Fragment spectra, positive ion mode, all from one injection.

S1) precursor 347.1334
99.0438	4
110.0543	3
123.0808	3
125.0552	5
127.0466	4
153.0526	18
153.0849	3
155.0711	4
162.0619	3
167.0675	3
169.0414	4
185.0816	100	C9H13O4+
186.0842	18
186.1330	4
197.0580	3
211.0781	7
231.0795	4
249.1103	4
275.1186	3
288.9853	3
293.1193	3
328.0964	4
Annotation: Ion C15H23O9+, likely [M+H]+ of C15H22O9; structure open. (p = 0.91). Eluted at 2.1 min.

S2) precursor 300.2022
89.0591	15	C4H9O2+
105.0311	3
115.0437	3
121.0648	3
132.0992	2
133.0863	28	C6H13O3+
137.0595	12	C8H9O2+
143.0887	3
153.0530	3
171.1154	3
177.1119	11
195.1246	5
203.1487	3
205.1283	3
209.0759	3
221.0816	3
239.1487	4
269.0694	3
283.1767	100	C12H27O7+ (NH3 lost)
284.1799	14
285.1377	3
300.2026	8	precursor
Annotation: [M+NH4]+ of C12H26O7: Hexaethylene glycol, OCCOCCOCCOCCOCCOCCO. Class: Organooxygen compounds. (p = 0.91). Eluted at 2.2 min.
Ranked candidates for C12H26O7 [M+NH4]+: Hexaethylene glycol, OCCOCCOCCOCCOCCOCCO (0.91); not listed (0.09)

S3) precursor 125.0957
81.0716	9
83.0850	12	C6H11+ (C2H2O lost)
91.0533	10	C7H7+ (CH6O lost)
97.0637	8
97.1001	20	C7H13+ (CO lost)
107.0874	11
125.0955	100	precursor
Annotation: Composition C8H13O+; not identified further. (p = 1.00). Eluted at 2.8 min.

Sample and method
Organism: Homo sapiens
Mass spectrometer: maXis
Preparation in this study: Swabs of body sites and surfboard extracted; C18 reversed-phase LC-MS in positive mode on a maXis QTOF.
Material: skin swab: Eye
Method: C18 reversed phase, positive mode, maXis
Title: Surferbiome Ireland
Keywords: surfer, american gut
Accession: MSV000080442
